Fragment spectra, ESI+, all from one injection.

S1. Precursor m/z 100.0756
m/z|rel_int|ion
100.0757|100|precursor
95.8846|3|
83.0855|10|
83.0491|14|C5H7O+ (loss of NH3)
75.0400|3|
72.0444|8|C3H6NO+ (loss of C2H4)
71.0492|7|C4H7O+ (loss of CH3N)
65.9680|3|
65.9320|3|
59.0547|3|
58.0290|4|C2H4NO+ (loss of C3H6)
55.0545|10|C4H7+ (loss of CH3NO)
The ion is C5H10NO+. Confidence 0.98. RT = 6.7 min

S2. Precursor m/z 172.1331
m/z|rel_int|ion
172.1336|8|precursor
157.9764|5|
156.9422|5|
155.1065|9|C9H15O2+ (loss of NH3)
155.0703|22|
154.0863|7|
137.0959|6|C9H13O+ (loss of H2O + NH3)
131.8268|6|
127.0756|7|C7H11O2+ (loss of C2H7N)
126.0914|13|C7H12NO+ (loss of C2H6O)
112.0760|6|C6H10NO+ (loss of C3H8O)
109.1012|100|C8H13+ (loss of CH5NO2)
67.0543|42|C5H7+ (loss of C4H11NO2)
57.0701|9|C4H9+ (loss of C5H9NO2)
The ion is C9H18NO2+. Confidence 1.00. RT = 6.7 min

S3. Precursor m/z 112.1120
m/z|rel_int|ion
112.1121|100|precursor
95.0240|20|
84.0808|62|C5H10N+ (loss of C2H4)
70.0652|16|C4H8N+ (loss of C3H6)
68.9652|7|
63.9988|7|
The ion is C7H14N+. Confidence 1.00. RT = 6.7 min

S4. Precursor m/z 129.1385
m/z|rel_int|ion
129.1387|27|precursor
112.1120|100|C7H14N+ (loss of NH3)
84.0807|41|C5H10N+ (loss of C2H7N)
83.0602|9|
81.9732|4|
72.0808|10|C4H10N+ (loss of C3H7N)
58.0653|12|C3H8N+ (loss of C4H9N)
Ion C7H17N2+, likely [M+H]+ of C7H16N2; structure open. Likely class: Organonitrogen compounds. Confidence 0.93. RT = 6.7 min.
Chance of each structure for C7H16N2 [M+H]+: 3-pyrrolidin-1-ylpropan-1-amine, NCCCN1CCCC1 0.23; something else 0.77

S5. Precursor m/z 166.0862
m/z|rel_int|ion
166.0863|12|precursor
131.0493|4|C9H7O+ (loss of H2O + NH3)
124.0869|13|
120.0808|100|C8H10N+ phenylalanine immonium
103.0542|2|
[M+H]+ of C9H11NO2: Phenylalanine, NC(Cc1ccccc1)C(=O)O. Likely class: Carboxylic acids and derivatives. Confidence 0.93. RT = 6.7 min.
Chance of each structure for C9H11NO2 [M+H]+: Phenylalanine, NC(Cc1ccccc1)C(=O)O 0.93; something else 0.07

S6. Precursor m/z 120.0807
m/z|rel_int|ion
120.0808|100|precursor
103.0543|34|C8H7+ (loss of NH3)
93.0697|10|C7H9+ (loss of HCN)
93.0447|9|
91.0542|7|C7H7+ (loss of CH3N)
69.0634|5|
59.0596|5|
The ion is C8H10N+. May be an in-source fragment. Confidence 1.00. RT = 6.8 min

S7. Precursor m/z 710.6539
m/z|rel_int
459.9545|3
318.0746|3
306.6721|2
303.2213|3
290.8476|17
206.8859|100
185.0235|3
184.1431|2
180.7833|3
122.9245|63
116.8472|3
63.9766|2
Not annotated. RT = 6.8 min

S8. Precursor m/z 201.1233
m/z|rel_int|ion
201.1235|100|precursor
183.1127|23|C9H15N2O2+ (loss of H2O)
165.1023|18|C9H13N2O+ (loss of 2 H2O)
162.8034|3|
153.1022|8|C8H13N2O+ (loss of CH4O2)
137.1073|5|C8H13N2+ (loss of CH2O2 + H2O)
126.1276|4|C8H16N+ (loss of CHNO3)
123.0916|25|C7H11N2+ (loss of C2H6O3)
109.0761|5|C6H9N2+ (loss of C3H8O3)
86.0963|5|C5H12N+ (loss of C4H5NO3)
The ion is C9H17N2O3+. Confidence 0.99. RT = 6.9 min

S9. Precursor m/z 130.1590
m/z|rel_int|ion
130.1590|100|precursor
109.0502|6|
88.1120|8|C5H14N+ (loss of C3H6)
84.0444|11|
74.0965|40|C4H12N+ (loss of C4H8)
69.0647|5|
69.0467|5|
68.9919|6|
64.0605|6|
63.0434|5|
57.0701|37|C4H9+ (loss of C4H11N)
57.0687|5|
56.0779|5|
The ion is C8H20N+. Likely class: Organonitrogen compounds. Confidence 1.00. RT = 6.9 min

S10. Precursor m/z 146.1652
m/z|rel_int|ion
129.1385|7|C7H17N2+ (loss of NH3)
121.9661|6|
112.1120|30|
84.0806|9|
75.0916|7|C3H11N2+ (loss of C4H9N)
72.0808|100|C4H10N+ from *CCCCN
68.9899|5|
68.9806|4|
64.0466|5|
63.9685|4|
58.0653|11|C3H8N+ (loss of C4H12N2)
[M+H]+ of spermidine (C7H19N3); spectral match. NCCCCNCCCN. Compound class: Organic nitrogen compounds > Organonitrogen compounds. RT = 6.9 min

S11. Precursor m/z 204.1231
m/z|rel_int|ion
204.1231|31|precursor
145.0497|16|C6H9O4+ (loss of C3H9N)
144.1021|4|C7H14NO2+ (loss of C2H4O2)
130.1422|4|
129.1386|2|
113.1156|4|
112.1122|2|
85.0284|100|C4H5O2+ (loss of C5H13NO2)
60.0810|17|C3H10N+ (loss of C6H8O4)
The ion is C9H18NO4+. Likely class: Carboxylic acids and derivatives. Confidence 1.00. RT = 7.0 min

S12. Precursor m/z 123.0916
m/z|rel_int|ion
123.0917|100|precursor
96.0443|7|
82.0651|30|C5H8N+ (loss of C2H3N)
80.0494|20|C5H6N+ (loss of C2H5N)
72.9074|5|
71.0310|5|
The ion is C7H11N2+. Confidence 0.99. RT = 7.1 min

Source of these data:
Source: Komagataella phaffii
Mass spectrometer: Q Exactive HF
Study design: Untargeted HILIC LC-MS/MS metabolomics of the yeast Komagataella phaffii, acquired in positive ion mode on a Q Exactive HF. The dataset holds a single run and supports no comparison between groups.
Method: HILIC BEH Amide, positive mode, Q Exactive HF, ddMS2
Project: Komagataella phaffii metabolites BEH Amide 10mM HCOONH4 17min
Repository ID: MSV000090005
